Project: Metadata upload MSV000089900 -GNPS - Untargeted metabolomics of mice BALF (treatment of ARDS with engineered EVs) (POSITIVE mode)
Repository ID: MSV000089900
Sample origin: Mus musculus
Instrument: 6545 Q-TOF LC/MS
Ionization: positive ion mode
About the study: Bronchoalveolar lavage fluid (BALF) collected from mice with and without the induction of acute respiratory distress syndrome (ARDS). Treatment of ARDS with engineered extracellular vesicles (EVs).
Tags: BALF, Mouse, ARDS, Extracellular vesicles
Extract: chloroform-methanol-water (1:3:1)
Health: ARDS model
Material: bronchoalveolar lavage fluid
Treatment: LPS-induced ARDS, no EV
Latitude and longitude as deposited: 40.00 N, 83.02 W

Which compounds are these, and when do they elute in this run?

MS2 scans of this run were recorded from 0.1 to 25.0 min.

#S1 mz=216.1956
{57.068, 159} "C4H9+"; {69.068, 358} "C5H9+"; {71.086, 398} "C5H11+"; {72.079, 211} "C4H10N+"
{81.070, 649} "C6H9+"; {83.084, 999} "C6H11+"; {86.093, 214}; {97.101, 338} "C7H13+"
{107.085, 119} "C8H11+"; {111.079, 349} "C7H11O+"; {114.091, 499} "C6H12NO+"; {139.111, 273} "C9H15O+"
{163.148, 179} "C12H19+"; {198.181, 351}
Call: Composition C12H26NO2+; not identified further. Retention 12.6 min.

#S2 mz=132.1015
{55.932, 83}; {56.941, 138}; {68.982, 210}; {73.001, 73}
{85.946, 40}; {85.961, 102}; {86.096, 999} "C5H12N+"; {88.968, 84}
{90.054, 367} "C3H8NO2+"; {90.906, 97}; {100.110, 65}; {100.932, 39}
{101.006, 97}; {103.951, 79}
Call: Likely formula C6H13NO2 ([M+H]+, ion C6H14NO2+). Retention 3.3 min.
Candidates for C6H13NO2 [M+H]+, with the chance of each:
  0.06 Leucine, CC(C)CC(N)C(=O)O
  0.06 2-(propylamino)propanoic acid, CCCNC(C)C(=O)O
  0.04 2-(propan-2-ylamino)propanoic acid, CC(C)NC(C)C(=O)O
  0.04 Isoleucine, CCC(C)C(N)C(=O)O
  0.80 none of these

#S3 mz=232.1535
{60.080, 35}; {85.028, 999} "C4H5O2+"; {144.101, 30}; {173.079, 197} "C8H13O4+"
{232.152, 293} "precursor"
Call: Composition C11H22NO4+; not identified further. Retention 4.1 min.

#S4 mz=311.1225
{84.044, 206} "C4H6NO+"; {123.043, 149} "C7H7O2+"; {130.050, 200} "C5H8NO3+ from *C(=O)CCC(N)C(=O)O"; {136.074, 819} "C8H10NO+ tyrosine immonium"
{147.042, 72} "C9H7O2+"; {147.076, 53}; {153.079, 41}; {165.054, 999} "C9H9O3+ from *C(Cc1ccc(O)cc1)C(=O)O"
{182.081, 593} "C9H12NO3+ from *NC(Cc1ccc(O)cc1)C(=O)O"; {192.884, 31}; {202.086, 150} "C12H12NO2+"; {248.088, 84} "C13H14NO4+"
{261.863, 38}; {294.094, 162} "C14H16NO6+"
Call: C14H18N2O6, seen as [M+H]+. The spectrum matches Glutamyltyrosine, NC(CCC(=O)NC(Cc1ccc(O)cc1)C(=O)O)C(=O)O (MSI level 2). Retention 4.6 min.

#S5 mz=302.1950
{62.059, 96} "C2H8NO+"; {81.069, 182} "C6H9+"; {82.944, 61}; {84.043, 54} "C4H6NO+"
{85.066, 68} "C5H9O+"; {102.090, 999} "C5H12NO+"; {123.117, 358} "C9H15+"; {128.107, 62} "C7H14NO+"
{230.858, 55}; {234.879, 92}; {238.894, 71}; {252.905, 88}
{270.912, 64}; {302.195, 641} "precursor"
Call: Likely formula C15H27NO5 ([M+H]+, ion C15H28NO5+). Retention 4.6 min.
Candidates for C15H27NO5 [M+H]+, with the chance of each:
  0.51 CC1(C)CC(OC(=O)CCC(=O)O)CC(C)(C)N1CCO
  0.49 none of these

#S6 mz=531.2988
{73.028, 999} "C3H5O2+"; {73.064, 82} "C4H9O+"; {74.033, 60}; {87.042, 117} "C4H7O2+"
{89.059, 513} "C4H9O2+"; {131.067, 55}; {133.063, 76} "C9H9O+"; {133.084, 265} "C6H13O3+"
{153.099, 50}; {181.087, 42} "C10H13O3+"; {205.107, 65} "C9H17O5+"; {350.203, 50}
{409.232, 45}; {495.710, 43}
Call: Likely formula C23H46O13 ([M+H]+, ion C23H47O13+). Retention 9.4 min.
Candidates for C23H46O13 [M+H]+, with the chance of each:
  0.30 COC(=O)COCCOCCOCCOCCOCCOCCOCCOCCOCCOCCO
  0.27 O=C(O)CCOCCOCCOCCOCCOCCOCCOCCOCCOCCOCCO
  0.43 none of these

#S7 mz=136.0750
{91.054, 999} "C7H7+"; {94.062, 21}; {107.048, 115} "C7H7O+"; {109.061, 21}
{118.063, 89} "C8H8N+"; {118.920, 56}; {119.049, 304} "C8H7O+"; {136.073, 229} "precursor"
Call: Composition C8H10NO+; not identified further. Possibly formed in the source. Retention 2.8 min.

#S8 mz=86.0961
{56.048, 329} "C3H6N+"; {57.056, 507}; {58.064, 111} "C3H8N+"; {69.069, 999} "C5H9+"
{70.062, 39}; {86.097, 855} "precursor"
Call: Likely formula C5H11N ([M+H]+, ion C5H12N+). Retention 2.7 min.

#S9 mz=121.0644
{51.981, 56}; {55.054, 67} "C4H7+"; {59.009, 135}; {72.986, 64}
{77.038, 632} "C6H5+"; {77.064, 25}; {78.046, 72}; {88.951, 233}
{91.055, 491} "C7H7+"; {93.069, 999} "C7H9+"; {119.050, 123}; {121.068, 75}
Call: Composition C8H9O+; not identified further. Retention 13.4 min.

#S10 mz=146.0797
{55.051, 26}; {68.983, 33}; {71.048, 999} "C4H7O+"; {71.077, 26}
{76.038, 567} "C2H6NO2+"; {84.958, 208}; {100.111, 98}; {140.035, 33}
Call: Likely formula C6H11NO3 ([M+H]+, ion C6H12NO3+). Retention 4.0 min.
Candidates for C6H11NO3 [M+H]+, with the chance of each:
  0.11 N-butyrylglycine, CCCC(=O)NCC(=O)O
  0.89 none of these

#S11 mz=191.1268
{57.033, 23}; {58.958, 66}; {73.064, 999} "C4H9O+"; {75.043, 24}
{84.958, 126}; {101.059, 537} "C5H9O2+"; {136.930, 42}
Call: Likely formula C9H18O4 ([M+H]+, ion C9H19O4+). Retention 9.9 min.
Candidates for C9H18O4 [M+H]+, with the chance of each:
  0.43 1-(1-methoxypropan-2-yloxy)propan-2-yl acetate, COCC(C)OCC(C)OC(C)=O
  0.06 2-(1-methoxypropan-2-yloxy)propyl acetate, COCC(C)OC(C)COC(C)=O
  0.04 2-(2-methoxypropoxy)propyl acetate, COC(C)COC(C)COC(C)=O
  0.47 none of these

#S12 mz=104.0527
{56.049, 374} "C3H6N+"; {58.062, 72}; {60.079, 173} "C3H10N+"; {61.010, 999} "C2H5S+"
Call: Likely formula C4H9NS ([M+H]+, ion C4H10NS+). Retention 2.0 min.
Candidates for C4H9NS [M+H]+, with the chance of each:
  0.17 CSCCC=N (in silico)
  0.10 1-(methylsulfanylmethyl)aziridine, CSCN1CC1
  0.05 N-(methylsulfanylmethyl)ethenamine, C=CNCSC
  0.68 none of these

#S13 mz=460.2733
{73.028, 843} "C3H5O2+"; {89.059, 690} "C4H9O2+"; {117.055, 52} "C5H9O3+"; {133.086, 999} "C6H13O3+"
{177.111, 187} "C8H17O4+"; {205.105, 48} "C9H17O5+"; {221.138, 50} "C10H21O5+"; {230.073, 45}
{241.099, 46}; {305.203, 53}; {327.203, 80}; {336.953, 47}
{355.014, 52}; {415.253, 161} "C18H39O10+"
Call: Likely formula C19H38O11 ([M+NH4]+, ion C19H42NO11+). Retention 8.7 min.
Candidates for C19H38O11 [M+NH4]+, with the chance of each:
  0.21 O=COCCOCCOCCOCCOCCOCCOCCOCCOCCO (in silico)
  0.79 none of these

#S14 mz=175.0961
{55.054, 417} "C4H7+"; {56.965, 81}; {73.064, 119} "C4H9O+"; {83.049, 173} "C5H7O+"
{84.959, 430}; {97.067, 54}; {111.043, 999} "C6H7O2+"; {115.074, 404} "C6H11O2+"
{118.977, 87}; {126.960, 87}; {142.983, 57}; {143.070, 218} "C7H11O3+"
{147.003, 61}; {160.103, 60}
Call: Likely formula C8H14O4 ([M+H]+, ion C8H15O4+). Retention 10.0 min.
Candidates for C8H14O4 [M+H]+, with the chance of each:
  0.44 Dimethyl adipate, COC(=O)CCCCC(=O)OC
  0.56 none of these

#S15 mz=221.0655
{129.017, 131} "C5H5O4+"; {139.001, 60}; {147.032, 135}; {157.013, 182} "C6H5O5+"
{157.048, 65} "C7H9O4+"; {175.022, 47} "C6H7O6+"; {175.058, 134} "C7H11O5+"; {185.042, 235} "C8H9O5+"
{188.908, 98}; {189.957, 65}; {193.880, 100}; {202.968, 65}
{203.054, 429} "C8H11O6+"; {221.063, 999} "precursor"
Call: Likely formula C8H12O7 ([M+H]+, ion C8H13O7+). Retention 5.6 min.

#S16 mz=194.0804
{73.942, 33}; {76.039, 522} "C2H6NO2+"; {84.959, 103}; {91.054, 999} "C7H7+ benzyl/tropylium"
{130.958, 83}; {135.043, 84} "C8H7O2+"; {148.918, 34}; {176.141, 58}
Call: Best structure, with high confidence: Phenylacetylglycine, O=C(O)CNC(=O)Cc1ccccc1 (C10H11NO3, [M+H]+). Retention 7.1 min.
Candidates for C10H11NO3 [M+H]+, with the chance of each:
  0.91 Phenylacetylglycine, O=C(O)CNC(=O)Cc1ccccc1
  0.09 none of these

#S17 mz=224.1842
{55.056, 76} "C4H7+"; {56.966, 97}; {57.072, 170} "C4H9+ from *CCCC"; {84.960, 398}
{89.059, 999} "C4H9O2+ from *CCOCCO"; {101.094, 418} "C6H13O+ from *CCOCCCC"; {107.069, 33}; {133.082, 115}
{145.124, 237} "C8H17O2+ from *CCOCCOCCCC"; {151.094, 280}; {160.984, 45}; {192.936, 95}
{206.924, 278}; {207.158, 122} "C10H23O4+"
Call: Best structure, with high confidence: Triethylene glycol monobutyl ether, CCCCOCCOCCOCCO (C10H22O4, [M+NH4]+). Retention 10.5 min.
Candidates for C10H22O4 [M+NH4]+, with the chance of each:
  0.95 Triethylene glycol monobutyl ether, CCCCOCCOCCOCCO
  0.05 none of these

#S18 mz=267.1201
{57.033, 242} "C3H5O+"; {61.028, 103} "C2H5O2+"; {69.033, 319} "C4H5O+"; {81.034, 66} "C5H5O+"
{83.050, 278} "C5H7O+"; {93.069, 399} "C7H9+"; {121.064, 999} "C8H9O+"; {123.080, 50} "C8H11O+"
{129.053, 76} "C6H9O3+"; {136.987, 63}; {147.066, 123} "C6H11O4+"; {149.097, 48} "C10H13O+"
{192.975, 49}; {235.120, 58}
Call: Composition C14H19O5+; not identified further. Retention 13.3 min.
Candidates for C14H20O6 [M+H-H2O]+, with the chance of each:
  0.06 Cc1ccc(C2OC(CO)C(O)C(C(O)CO)O2)cc1
  0.06 Cc1ccc(C2OCC(O)C(C(O)C(O)CO)O2)cc1
  0.88 none of these
